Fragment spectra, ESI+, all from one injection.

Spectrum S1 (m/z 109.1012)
Mz 55.0547 Int 7 <C4H7+ (C4H6 lost)>, Mz 67.0545 Int 98 <C5H7+ (C3H6 lost)>, Mz 68.0579 Int 3, Mz 69.0702 Int 4, Mz 79.0544 Int 5 <C6H7+ (C2H6 lost)>, Mz 81.0700 Int 28 <C6H9+ (C2H4 lost)>, Mz 87.0040 Int 12, Mz 107.0853 Int 6, Mz 109.1012 Int 100 <C8H13+ precursor>
-> Composition C8H13+; not identified further. Observed at 2.7 min.

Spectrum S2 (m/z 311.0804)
Mz 68.0498 Int 9, Mz 92.0495 Int 6 <C6H6N+>, Mz 108.0444 Int 48 <C6H6NO+>, Mz 127.0504 Int 3 <C5H7N2O2+>, Mz 154.0609 Int 3 <C6H8N3O2+>, Mz 155.0690 Int 6, Mz 156.0114 Int 76 <C6H6NO2S+>, Mz 156.0769 Int 96 <C6H10N3O2+>, Mz 157.0809 Int 3, Mz 173.0584 Int 4, Mz 218.0231 Int 14 <C6H8N3O4S+ (C6H7N lost)>, Mz 230.0800 Int 3, Mz 236.0335 Int 3, Mz 245.1033 Int 20 <C12H13N4O2+ (H2O2S lost)>, Mz 311.0805 Int 100 <C12H15N4O4S+ precursor>
-> [M+H]+, C12H14N4O4S, COc1cc(NS(=O)(=O)c2ccc(N)cc2)nc(OC)n1, Sulfadimethoxine [level 2] Alternative with the same formula: Sulfadoxine (COc1ncnc(NS(=O)(=O)c2ccc(N)cc2)c1OC). Observed at 3.6 min.

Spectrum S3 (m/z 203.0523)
Mz 119.9569 Int 12, Mz 124.0088 Int 6, Mz 125.0059 Int 28 <C6H5OS+ (*[S+]([O-])c1ccccc1)>, Mz 138.1458 Int 5, Mz 186.0494 Int 53 <C12H10S+•>, Mz 203.0524 Int 100 <C12H11OS+ precursor>
-> [M+H]+ of C12H10OS: Diphenylsulfoxide, [O-][S+](c1ccccc1)c1ccccc1. Class: Benzene and substituted derivatives. Observed at 4.1 min.
Chance of each structure for C12H10OS [M+H]+: Diphenylsulfoxide, [O-][S+](c1ccccc1)c1ccccc1 (97%) | something else (3%)

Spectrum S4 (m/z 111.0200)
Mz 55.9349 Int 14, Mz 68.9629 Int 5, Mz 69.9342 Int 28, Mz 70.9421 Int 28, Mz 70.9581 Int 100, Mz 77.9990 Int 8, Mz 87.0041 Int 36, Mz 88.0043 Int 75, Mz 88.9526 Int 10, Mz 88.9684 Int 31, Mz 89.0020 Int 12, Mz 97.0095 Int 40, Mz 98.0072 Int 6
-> No annotation. Observed at 4.2 min.

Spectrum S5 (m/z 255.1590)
Mz 57.0703 Int 8 <C4H9+>, Mz 109.1011 Int 17 <C8H13+>, Mz 137.0963 Int 9 <C9H13O+>, Mz 139.0755 Int 14 <C8H11O2+>, Mz 149.1324 Int 11 <C11H17+>, Mz 151.1483 Int 12 <C11H19+>, Mz 153.0908 Int 3, Mz 167.1430 Int 8 <C11H19O+ (C3H4O3 lost)>, Mz 191.1428 Int 6 <C13H19O+ (CH2O2 + H2O lost)>, Mz 195.1378 Int 100 <C12H19O2+ (C2H4O2 lost)>, Mz 196.1415 Int 7, Mz 255.1599 Int 3 <C14H23O4+ precursor>
-> Ion C14H23O4+, likely [M+H]+ of C14H22O4; structure open. Observed at 4.8 min.

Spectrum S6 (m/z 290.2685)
Mz 56.0499 Int 6 <C3H6N+>, Mz 57.0704 Int 4 <C4H9+>, Mz 58.0656 Int 5 <C3H8N+>, Mz 60.0446 Int 1, Mz 71.0859 Int 3 <C5H11+>, Mz 74.0603 Int 8 <C3H8NO+>, Mz 85.1010 Int 2, Mz 88.0757 Int 11 <C4H10NO+>, Mz 118.0864 Int 4 <C5H12NO2+>, Mz 122.0811 Int 9 <C4H12NO3+>, Mz 242.2477 Int 43 <C15H32NO+ (CH4O2 lost)>, Mz 243.2512 Int 2, Mz 272.2593 Int 3 <C16H34NO2+ (H2O lost)>, Mz 290.2684 Int 100 <C16H36NO3+ precursor>
-> Composition C16H36NO3+; not identified further. Class: Organonitrogen compounds. Observed at 5.0 min.

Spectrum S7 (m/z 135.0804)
Mz 91.0543 Int 12 <C7H7+ (C2H4O lost)>, Mz 105.0699 Int 12 <C8H9+ (CH2O lost)>, Mz 107.0855 Int 100 <C8H11+ (CO lost)>, Mz 108.0888 Int 5, Mz 135.0805 Int 10 <C9H11O+ precursor>
-> Composition C9H11O+; not identified further. Class: Benzene and substituted derivatives. Observed at 5.5 min.

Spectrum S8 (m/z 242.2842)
Mz 57.0704 Int 36 <C4H9+>, Mz 71.0859 Int 14 <C5H11+>, Mz 74.9133 Int 5, Mz 85.1013 Int 10 <C6H13+>, Mz 130.0496 Int 6, Mz 139.0075 Int 6, Mz 208.8844 Int 11, Mz 231.9004 Int 9, Mz 242.2841 Int 100 <C16H36N+ precursor>
-> Composition C16H36N+; not identified further. Class: Organonitrogen compounds. Observed at 6.1 min.

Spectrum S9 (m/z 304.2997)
Mz 58.0656 Int 19 <C3H8N+>, Mz 91.0543 Int 68 <C7H7+>, Mz 208.8826 Int 3, Mz 212.2371 Int 31 <C14H30N+ (C7H8 lost)>, Mz 226.8941 Int 3, Mz 258.8885 Int 2, Mz 304.2995 Int 100 <C21H38N+ precursor>
-> Benzododecinium, CCCCCCCCCCCC[N+](C)(C)Cc1ccccc1 or a close isomer (C21H38N, [M]+). Class: Benzene and substituted derivatives. Observed at 6.1 min.
Chance of each structure for C21H38N [M]+: Benzododecinium, CCCCCCCCCCCC[N+](C)(C)Cc1ccccc1 (96%) | something else (4%)

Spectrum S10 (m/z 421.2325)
Mz 146.9818 Int 50 <C2H5NaO4P+>, Mz 203.0441 Int 5 <C6H13NaO4P+>, Mz 221.0550 Int 19 <C6H15NaO5P+>, Mz 271.2514 Int 4, Mz 282.7772 Int 4, Mz 321.1453 Int 32 <C12H27NaO6P+>, Mz 421.2321 Int 100 <C18H39NaO7P+ precursor>
-> Ion C18H39NaO7P+, likely [M+Na]+ of C18H39O7P; structure open. Class: Organic phosphoric acids and derivatives. Observed at 6.5 min.
Chance of each structure for C18H39O7P [M+Na]+: Tri(butoxyethyl)phosphate, CCCCOCCOP(=O)(OCCOCCCC)OCCOCCCC (17%) | something else (83%)

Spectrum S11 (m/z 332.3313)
Mz 56.9974 Int 2, Mz 58.0657 Int 23 <C3H8N+>, Mz 91.0542 Int 57 <C7H7+>, Mz 184.8591 Int 2, Mz 240.2685 Int 30 <C16H34N+ (C7H8 lost)>, Mz 308.8691 Int 3, Mz 332.3311 Int 100 <C23H42N+ precursor>
-> Composition C23H42N+; not identified further. Class: Benzene and substituted derivatives. Observed at 6.8 min.

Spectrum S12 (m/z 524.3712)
Mz 60.0694 Int 6, Mz 85.8839 Int 5, Mz 86.0965 Int 24 <C5H12N+>, Mz 89.9615 Int 6, Mz 104.1070 Int 68 <C5H14NO+>, Mz 108.9324 Int 6, Mz 184.0733 Int 100 <C5H15NO4P+>, Mz 242.0763 Int 8
-> [M+H]+ of LPC 18:0, C26H54NO7P (rule-based lipid annotation). Observed at 6.8 min.

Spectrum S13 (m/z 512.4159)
Mz 89.0598 Int 100 <C4H9O2+>, Mz 133.0860 Int 58 <C6H13O3+>, Mz 177.1127 Int 17 <C8H17O4+>, Mz 327.2009 Int 25 <C14H31O8+>, Mz 448.0389 Int 4
-> Ion C26H58NO8+, likely [M+NH4]+ of C26H54O8; structure open. Class: Organooxygen compounds. Observed at 6.9 min.
Chance of each structure for C26H54O8 [M+NH4]+: Dodecylheptaglycol, CCCCCCCCCCCCOCCOCCOCCOCCOCCOCCOCCO (30%) | CCCCCCCCCCC(C)OCCOCCOCCOCCOCCOCCOCCO (in silico) (5%) | something else (65%)

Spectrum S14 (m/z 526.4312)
Mz 88.0395 Int 3, Mz 89.0598 Int 100, Mz 133.0859 Int 66, Mz 155.0106 Int 4, Mz 177.1124 Int 13, Mz 327.2009 Int 25 <C14H31O8+>, Mz 341.3050 Int 11
-> Ion C27H60NO8+, likely [M+NH4]+ of C27H56O8; structure open. Observed at 7.3 min.
Chance of each structure for C27H56O8 [M+NH4]+: CCCCCCCCCCCCCOCCOCCOCCOCCOCCOCCOCCO (19%) | CCCCCCCCCCCC(C)OCCOCCOCCOCCOCCOCCOCCO (in silico) (10%) | something else (71%)

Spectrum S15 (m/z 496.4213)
Mz 66.8990 Int 3, Mz 89.0598 Int 100, Mz 133.0859 Int 44, Mz 177.1123 Int 9, Mz 212.2587 Int 3, Mz 283.1749 Int 36 <C12H27O7+>, Mz 346.9237 Int 4
-> Ion C26H58NO7+, likely [M+NH4]+ of C26H54O7; structure open. Class: Organooxygen compounds. Observed at 7.7 min.
Chance of each structure for C26H54O7 [M+NH4]+: 3,6,9,12,15,18-Hexaoxadotriacontan-1-ol, CCCCCCCCCCCCCCOCCOCCOCCOCCOCCOCCO (30%) | CCCCCCCCCCCCC(C)OCCOCCOCCOCCOCCOCCO (in silico) (7%) | something else (63%)

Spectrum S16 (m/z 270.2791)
Mz 57.0704 Int 21 <C4H9+>, Mz 71.0859 Int 31 <C5H11+>, Mz 72.9440 Int 4, Mz 105.0974 Int 5, Mz 127.9537 Int 4, Mz 145.8161 Int 4, Mz 158.1539 Int 24 <C9H20NO+>, Mz 270.2790 Int 100 <C17H36NO+ precursor>
-> Ion C17H36NO+, likely [M+H]+ of C17H35NO; structure open. Observed at 7.8 min.
Chance of each structure for C17H35NO [M+H]+: N,N-bis(2-ethylhexyl)formamide, CCCCC(CC)CN(C=O)CC(CC)CCCC (28%) | N,N-dioctylformamide, CCCCCCCCN(C=O)CCCCCCCC (6%) | N-octylnonanamide, CCCCCCCCNC(=O)CCCCCCCC (4%) | something else (62%)

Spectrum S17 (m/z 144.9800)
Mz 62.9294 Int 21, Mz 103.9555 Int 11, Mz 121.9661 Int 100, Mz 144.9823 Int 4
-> Not annotated. Observed at 8.6 min.

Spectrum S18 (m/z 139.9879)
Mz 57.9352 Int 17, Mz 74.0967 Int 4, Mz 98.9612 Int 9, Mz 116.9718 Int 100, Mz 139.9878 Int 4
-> Not annotated. Observed at 8.6 min.

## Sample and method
Instrument: Q Exactive
Study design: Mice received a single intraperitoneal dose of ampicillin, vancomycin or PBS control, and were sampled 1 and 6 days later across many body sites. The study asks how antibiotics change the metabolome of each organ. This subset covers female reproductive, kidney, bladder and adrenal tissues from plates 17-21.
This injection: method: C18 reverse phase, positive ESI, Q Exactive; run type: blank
Title: ABX 3D Mouse Plates 17-21
Tags: Antibiotics, mouse models
